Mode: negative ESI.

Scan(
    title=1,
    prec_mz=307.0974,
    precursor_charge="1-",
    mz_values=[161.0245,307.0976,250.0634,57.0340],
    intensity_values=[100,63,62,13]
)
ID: C19H15O4-; most likely C19H16O4 as [M-H]-. No structure assigned. Class: Coumarins and derivatives. Elutes at 230 s.
Fragment ions: 307.0976 = precursor; 250.0634 = C16H10O3-•; 161.0245 = C9H5O3-; 57.0340 = C3H5O-

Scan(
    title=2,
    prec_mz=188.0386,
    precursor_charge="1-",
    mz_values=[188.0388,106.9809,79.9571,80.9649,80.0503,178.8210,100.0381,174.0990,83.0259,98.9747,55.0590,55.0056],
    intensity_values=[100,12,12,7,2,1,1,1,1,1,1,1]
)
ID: C7H10NO3S-; most likely C7H11NO3S as [M-H]-. No structure assigned. Elutes at 237 s.
Fragment ions: 188.0388 = precursor; 106.9809 = C2H3O3S- loss of C5H7N; 80.9649 = HO3S-; 80.0503 = C5H6N-
Chance of each structure for C7H11NO3S [M-H]-: O=S(=O)(O)CCN1C=CC=CC1 (23%); other (77%)

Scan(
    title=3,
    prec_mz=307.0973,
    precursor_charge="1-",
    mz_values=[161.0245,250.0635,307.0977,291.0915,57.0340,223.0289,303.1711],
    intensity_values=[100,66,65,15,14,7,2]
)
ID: C19H15O4-; most likely C19H16O4 as [M-H]-. No structure assigned. Class: Coumarins and derivatives. Elutes at 238 s.
Fragment ions: 307.0977 = precursor; 250.0635 = C16H10O3-•; 161.0245 = C9H5O3-; 57.0340 = C3H5O-

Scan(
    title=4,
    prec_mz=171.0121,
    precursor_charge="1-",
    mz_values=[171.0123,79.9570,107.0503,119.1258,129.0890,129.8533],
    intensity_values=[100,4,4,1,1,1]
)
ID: C7H7O3S-; most likely C7H8O3S as [M-H]-. No structure assigned. Elutes at 240 s.
Fragment ions: 171.0123 = precursor; 107.0503 = C7H7O- loss of O2S
Chance of each structure for C7H8O3S [M-H]-: p-Toluenesulfonic acid, Cc1ccc(S(=O)(=O)O)cc1 (48%); 2-Methylbenzenesulfonic acid, Cc1ccccc1S(=O)(=O)O (19%); 3-methylbenzenesulfonic acid, Cc1cccc(S(=O)(=O)O)c1 (7%); other (26%)

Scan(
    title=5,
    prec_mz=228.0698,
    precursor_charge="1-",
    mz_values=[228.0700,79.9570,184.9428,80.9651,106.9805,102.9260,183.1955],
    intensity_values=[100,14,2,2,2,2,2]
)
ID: C10H14NO3S-; most likely C10H15NO3S as [M-H]-. No structure assigned. Elutes at 241 s.
Fragment ions: 228.0700 = precursor; 106.9805 = C2H3O3S-; 80.9651 = HO3S-
Chance of each structure for C10H15NO3S [M-H]-: Cc1cccc(C)c1NCCS(=O)(=O)O (in silico) (12%); Cc1cccc(NCCS(=O)(=O)O)c1C (in silico) (6%); 2-(2-phenylethylamino)ethanesulfonic acid, O=S(=O)(O)CCNCCc1ccccc1 (3%); other (79%)

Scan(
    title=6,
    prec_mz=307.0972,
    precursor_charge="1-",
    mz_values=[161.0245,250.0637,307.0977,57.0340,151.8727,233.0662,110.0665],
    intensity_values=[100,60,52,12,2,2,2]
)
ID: C19H15O4-; most likely C19H16O4 as [M-H]-. No structure assigned. Class: Coumarins and derivatives. Elutes at 245 s.
Fragment ions: 307.0977 = precursor; 250.0637 = C16H10O3-•; 161.0245 = C9H5O3-; 57.0340 = C3H5O-

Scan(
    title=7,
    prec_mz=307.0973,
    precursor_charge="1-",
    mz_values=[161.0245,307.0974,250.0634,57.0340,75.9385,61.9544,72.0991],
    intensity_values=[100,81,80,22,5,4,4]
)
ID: C19H15O4-; most likely C19H16O4 as [M-H]-. No structure assigned. Class: Coumarins and derivatives. Elutes at 254 s.
Fragment ions: 307.0974 = precursor; 250.0634 = C16H10O3-•; 161.0245 = C9H5O3-; 57.0340 = C3H5O-

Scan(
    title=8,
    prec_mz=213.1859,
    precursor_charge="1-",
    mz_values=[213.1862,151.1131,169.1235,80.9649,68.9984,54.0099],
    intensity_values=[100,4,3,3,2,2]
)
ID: Ion formula C13H25O2-; adduct and structure open. Elutes at 287 s.
Fragment ions: 213.1862 = precursor; 169.1235 = C10H17O2- loss of C3H8; 151.1131 = C10H15O- loss of C3H10O

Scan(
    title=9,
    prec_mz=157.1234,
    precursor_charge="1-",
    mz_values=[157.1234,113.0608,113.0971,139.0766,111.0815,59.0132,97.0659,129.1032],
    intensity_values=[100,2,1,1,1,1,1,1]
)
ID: C9H17O2-; most likely C9H18O2 as [M-H]-. No structure assigned. Class: Fatty Acyls. Elutes at 320 s.
Fragment ions: 157.1234 = precursor; 113.0971 = C7H13O- loss of C2H4O; 113.0608 = C6H9O2- loss of C3H8; 111.0815 = C7H11O- loss of C2H6O; 97.0659 = C6H9O- loss of C3H8O; 59.0132 = C2H3O2- loss of C7H14
Chance of each structure for C9H18O2 [M-H]-: Perlargonic acid, CCCCCCCCC(=O)O (6%); 3,4,5-trimethylhexanoic acid, CC(C)C(C)C(C)CC(=O)O (5%); 2-ethylheptanoic acid, CCCCCC(CC)C(=O)O (5%); 4-methyl-3-propan-2-ylpentanoic acid, CC(C)C(CC(=O)O)C(C)C (4%); 3,5,5-trimethyl-hexanoic acid, CC(CC(=O)O)CC(C)(C)C (4%); other (76%)

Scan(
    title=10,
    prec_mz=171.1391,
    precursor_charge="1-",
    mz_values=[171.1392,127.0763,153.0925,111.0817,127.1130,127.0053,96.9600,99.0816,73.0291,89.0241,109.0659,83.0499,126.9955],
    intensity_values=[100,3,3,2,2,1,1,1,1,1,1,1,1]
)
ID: C10H19O2-; most likely C10H20O2 as [M-H]-. No structure assigned. Elutes at 323 s.
Fragment ions: 171.1392 = precursor; 127.1130 = C8H15O- loss of C2H4O; 127.0763 = C7H11O2- loss of C3H8; 111.0817 = C7H11O- loss of C3H8O; 109.0659 = C7H9O- loss of C3H10O; 99.0816 = C6H11O- loss of C4H8O; 83.0499 = C5H7O- loss of C5H12O; 73.0291 = C3H5O2- loss of C7H14

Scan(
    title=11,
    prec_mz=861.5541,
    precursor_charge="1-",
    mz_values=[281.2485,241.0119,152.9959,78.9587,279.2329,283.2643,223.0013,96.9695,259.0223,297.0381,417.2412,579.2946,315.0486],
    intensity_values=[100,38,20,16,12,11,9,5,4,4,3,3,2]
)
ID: PI 18:1_18:1, C45H83O13P, [M-H]-; phosphatidylinositol by its class-specific fragments. Chain lengths come from the fragments; sn-positions and double-bond positions are open. Elutes at 324 s.
Fragment ions: 297.0381 = C9H14O9P-; 283.2643 = C18H35O2-; 281.2485 = C18H33O2-; 279.2329 = C18H31O2-; 259.0223 = C6H12O9P-; 241.0119 = C6H10O8P-; 223.0013 = C6H8O7P-; 152.9959 = C3H6O5P-; 96.9695 = H2O4P-; 78.9587 = O3P-

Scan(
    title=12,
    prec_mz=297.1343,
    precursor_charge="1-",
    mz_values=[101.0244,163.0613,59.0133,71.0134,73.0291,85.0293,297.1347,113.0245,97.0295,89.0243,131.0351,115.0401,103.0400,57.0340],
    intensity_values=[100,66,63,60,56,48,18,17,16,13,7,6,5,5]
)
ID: C15H21O6-; most likely C15H22O6 as [M-H]-. No structure assigned. Elutes at 324 s.
Fragment ions: 297.1347 = precursor; 163.0613 = C6H11O5-; 131.0351 = C5H7O4-; 115.0401 = C5H7O3-; 113.0245 = C5H5O3-; 103.0400 = C4H7O3-; 101.0244 = C4H5O3-; 97.0295 = C5H5O2-; 89.0243 = C3H5O3-; 85.0293 = C4H5O2-; 73.0291 = C3H5O2-; 71.0134 = C3H3O2-; 59.0133 = C2H3O2-; 57.0340 = C3H5O-

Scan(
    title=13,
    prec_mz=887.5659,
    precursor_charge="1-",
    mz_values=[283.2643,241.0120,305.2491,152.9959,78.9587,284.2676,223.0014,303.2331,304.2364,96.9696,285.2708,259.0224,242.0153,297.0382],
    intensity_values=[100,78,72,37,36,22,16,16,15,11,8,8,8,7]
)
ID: Fragments are those of a phosphatidylinositol. Mass fits PI 18:0_20:3, C47H85O13P, as [M-H]-. Elutes at 325 s.
Fragment ions: 305.2491 = C20H33O2-; 303.2331 = C20H31O2-; 297.0382 = C9H14O9P-; 283.2643 = C18H35O2-; 259.0224 = C6H12O9P-; 241.0120 = C6H10O8P-; 223.0014 = C6H8O7P-; 152.9959 = C3H6O5P-; 96.9696 = H2O4P-; 78.9587 = O3P-

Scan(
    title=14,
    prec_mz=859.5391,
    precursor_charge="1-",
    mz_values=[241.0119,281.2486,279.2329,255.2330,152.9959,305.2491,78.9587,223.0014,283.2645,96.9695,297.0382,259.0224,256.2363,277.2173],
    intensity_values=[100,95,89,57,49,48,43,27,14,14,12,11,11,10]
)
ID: C45H80O13P-; most likely C45H81O13P as [M-H]-. No structure assigned. Class: Glycerophospholipids. Elutes at 326 s.
Fragment ions: 305.2491 = C20H33O2-; 297.0382 = C9H14O9P-; 283.2645 = C18H35O2-; 281.2486 = C18H33O2-; 279.2329 = C18H31O2-; 277.2173 = C18H29O2-; 259.0224 = C6H12O9P-; 255.2330 = C16H31O2-; 241.0119 = C6H10O8P-; 223.0014 = C6H8O7P-; 152.9959 = C3H6O5P-; 96.9695 = H2O4P-; 78.9587 = O3P-

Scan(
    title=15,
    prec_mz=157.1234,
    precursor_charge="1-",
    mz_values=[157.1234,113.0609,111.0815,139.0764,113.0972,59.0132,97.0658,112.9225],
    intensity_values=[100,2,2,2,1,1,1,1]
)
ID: C9H17O2-; most likely C9H18O2 as [M-H]-. No structure assigned. Class: Fatty Acyls. Elutes at 327 s.
Fragment ions: 157.1234 = precursor; 113.0972 = C7H13O- loss of C2H4O; 113.0609 = C6H9O2- loss of C3H8; 111.0815 = C7H11O- loss of C2H6O; 97.0658 = C6H9O- loss of C3H8O; 59.0132 = C2H3O2- loss of C7H14
Chance of each structure for C9H18O2 [M-H]-: Perlargonic acid, CCCCCCCCC(=O)O (6%); 3,4,5-trimethylhexanoic acid, CC(C)C(C)C(C)CC(=O)O (5%); 2-ethylheptanoic acid, CCCCCC(CC)C(=O)O (5%); 4-methyl-3-propan-2-ylpentanoic acid, CC(C)C(CC(=O)O)C(C)C (4%); 3,5,5-trimethyl-hexanoic acid, CC(CC(=O)O)CC(C)(C)C (4%); other (76%)

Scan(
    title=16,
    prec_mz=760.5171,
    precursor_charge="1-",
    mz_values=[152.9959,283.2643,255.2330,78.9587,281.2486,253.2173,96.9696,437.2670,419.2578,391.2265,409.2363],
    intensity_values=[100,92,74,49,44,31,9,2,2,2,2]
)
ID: C40H75NO10P-; most likely C40H76NO10P as [M-H]-. No structure assigned. Class: Glycerophospholipids. Elutes at 328 s.
Fragment ions: 283.2643 = C18H35O2-; 281.2486 = C18H33O2-; 255.2330 = C16H31O2-; 253.2173 = C16H29O2-; 152.9959 = C3H6O5P-; 96.9696 = H2O4P-; 78.9587 = O3P-

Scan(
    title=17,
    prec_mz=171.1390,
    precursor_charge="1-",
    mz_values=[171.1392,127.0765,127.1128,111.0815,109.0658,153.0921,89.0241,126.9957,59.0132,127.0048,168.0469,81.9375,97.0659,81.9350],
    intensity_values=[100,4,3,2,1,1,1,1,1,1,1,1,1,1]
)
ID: C10H19O2-; most likely C10H20O2 as [M-H]-. No structure assigned. Elutes at 333 s.
Fragment ions: 171.1392 = precursor; 127.1128 = C8H15O- loss of C2H4O; 127.0765 = C7H11O2- loss of C3H8; 111.0815 = C7H11O- loss of C3H8O; 109.0658 = C7H9O- loss of C3H10O; 97.0659 = C6H9O- loss of C4H10O; 59.0132 = C2H3O2-

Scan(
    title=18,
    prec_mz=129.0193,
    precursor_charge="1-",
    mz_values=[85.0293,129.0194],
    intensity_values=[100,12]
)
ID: C5H5O4-; most likely C5H6O4 as [M-H]-. No structure assigned. Elutes at 334 s.
Fragment ions: 129.0194 = precursor; 85.0293 = C4H5O2- loss of CO2
Chance of each structure for C5H6O4 [M-H]-: Itaconic acid, C=C(CC(=O)O)C(=O)O (20%); 3-hydroxy-4-oxopent-2-enoic acid, CC(=O)C(O)=CC(=O)O (4%); other (76%)

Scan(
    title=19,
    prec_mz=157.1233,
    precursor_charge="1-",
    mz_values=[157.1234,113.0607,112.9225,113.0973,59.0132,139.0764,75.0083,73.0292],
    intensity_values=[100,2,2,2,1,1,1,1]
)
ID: C9H17O2-; most likely C9H18O2 as [M-H]-. No structure assigned. Class: Fatty Acyls. Elutes at 335 s.
Fragment ions: 157.1234 = precursor; 113.0973 = C7H13O- loss of C2H4O; 113.0607 = C6H9O2- loss of C3H8; 73.0292 = C3H5O2- loss of C6H12; 59.0132 = C2H3O2- loss of C7H14
Chance of each structure for C9H18O2 [M-H]-: Heptyl acetate, CCCCCCCOC(C)=O (6%); 3,4,5-trimethylhexanoic acid, CC(C)C(C)C(C)CC(=O)O (5%); 4-methyl-3-propan-2-ylpentanoic acid, CC(C)C(CC(=O)O)C(C)C (5%); Perlargonic acid, CCCCCCCCC(=O)O (4%); other (80%)

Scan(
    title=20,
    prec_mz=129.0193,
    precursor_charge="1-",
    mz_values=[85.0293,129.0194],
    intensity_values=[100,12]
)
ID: C5H5O4-; most likely C5H6O4 as [M-H]-. No structure assigned. Elutes at 341 s.
Fragment ions: 129.0194 = precursor; 85.0293 = C4H5O2- loss of CO2
Chance of each structure for C5H6O4 [M-H]-: Itaconic acid, C=C(CC(=O)O)C(=O)O (20%); 3-hydroxy-4-oxopent-2-enoic acid, CC(=O)C(O)=CC(=O)O (4%); other (76%)

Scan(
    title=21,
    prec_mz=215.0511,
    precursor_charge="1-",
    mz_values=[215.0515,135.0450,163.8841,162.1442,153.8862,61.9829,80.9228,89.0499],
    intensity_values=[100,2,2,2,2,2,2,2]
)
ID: Unknown. Elutes at 400 s.

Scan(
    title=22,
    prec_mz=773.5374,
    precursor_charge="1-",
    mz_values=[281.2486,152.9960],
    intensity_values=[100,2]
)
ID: C42H78O10P-; most likely C42H79O10P as [M-H]-. No structure assigned. Class: Glycerophospholipids. Elutes at 441 s.
Fragment ions: 281.2486 = C18H33O2-

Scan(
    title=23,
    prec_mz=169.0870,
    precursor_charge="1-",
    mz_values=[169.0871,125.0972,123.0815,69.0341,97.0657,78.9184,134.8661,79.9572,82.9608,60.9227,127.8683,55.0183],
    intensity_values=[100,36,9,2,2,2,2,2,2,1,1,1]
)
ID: The ion is best explained as C9H13O3-. Elutes at 452 s.
Fragment ions: 169.0871 = precursor; 125.0972 = C8H13O- loss of CO2; 123.0815 = C8H11O- loss of CH2O2; 97.0657 = C6H9O- loss of C3H4O2; 69.0341 = C4H5O-

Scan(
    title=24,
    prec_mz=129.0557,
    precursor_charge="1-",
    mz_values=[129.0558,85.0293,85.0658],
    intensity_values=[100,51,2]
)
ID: Ion formula C6H9O3-; adduct and structure open. Elutes at 468 s.
Fragment ions: 129.0558 = precursor; 85.0293 = C4H5O2- loss of C2H4O

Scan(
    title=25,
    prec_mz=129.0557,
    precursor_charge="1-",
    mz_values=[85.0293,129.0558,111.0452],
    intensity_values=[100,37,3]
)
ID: Ion formula C6H9O3-; adduct and structure open. Elutes at 476 s.
Fragment ions: 129.0558 = precursor; 85.0293 = C4H5O2- loss of C2H4O

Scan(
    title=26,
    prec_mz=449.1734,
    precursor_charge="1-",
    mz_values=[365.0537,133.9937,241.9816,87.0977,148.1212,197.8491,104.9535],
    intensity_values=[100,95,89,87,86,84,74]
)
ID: Not annotated. Elutes at 479 s.

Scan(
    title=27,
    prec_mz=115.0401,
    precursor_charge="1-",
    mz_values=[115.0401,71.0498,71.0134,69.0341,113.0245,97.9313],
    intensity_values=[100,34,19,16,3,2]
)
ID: Ion formula C5H7O3-; adduct and structure open. Elutes at 483 s.
Fragment ions: 115.0401 = precursor; 71.0498 = C4H7O- loss of CO2; 71.0134 = C3H3O2- loss of C2H4O; 69.0341 = C4H5O- loss of CH2O2

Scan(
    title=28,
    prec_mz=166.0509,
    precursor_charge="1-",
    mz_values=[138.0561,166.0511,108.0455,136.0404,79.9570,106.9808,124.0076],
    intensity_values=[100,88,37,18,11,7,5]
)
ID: Neutral formula C8H9NO3 ([M-H]-); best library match Pyridoxal, SMILES Cc1ncc(CO)c(C=O)c1O. Compound class: Organoheterocyclic compounds > Pyridines and derivatives. Elutes at 486 s.
Fragment ions: 166.0511 = precursor; 138.0561 = C7H8NO2- loss of CO; 136.0404 = C7H6NO2- loss of CH2O; 108.0455 = C6H6NO- loss of C2H2O2

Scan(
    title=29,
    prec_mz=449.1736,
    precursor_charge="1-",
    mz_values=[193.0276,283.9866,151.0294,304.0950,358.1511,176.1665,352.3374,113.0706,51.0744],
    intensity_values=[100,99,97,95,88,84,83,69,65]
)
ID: Unassigned. Elutes at 487 s.

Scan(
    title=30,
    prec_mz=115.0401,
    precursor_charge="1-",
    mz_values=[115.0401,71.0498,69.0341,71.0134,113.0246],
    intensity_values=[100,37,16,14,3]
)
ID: Ion formula C5H7O3-; adduct and structure open. Elutes at 491 s.
Fragment ions: 115.0401 = precursor; 71.0498 = C4H7O- loss of CO2; 71.0134 = C3H3O2- loss of C2H4O; 69.0341 = C4H5O- loss of CH2O2

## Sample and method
Source: Mus musculus
Mass spectrometer: Thermo Exactive Plus Orbitrap
Treatment: cystine starvation plus LPS
Time: 9 h
Genotype: wild type
Material: bone marrow-derived macrophages
Method: HILIC, negative mode
Sample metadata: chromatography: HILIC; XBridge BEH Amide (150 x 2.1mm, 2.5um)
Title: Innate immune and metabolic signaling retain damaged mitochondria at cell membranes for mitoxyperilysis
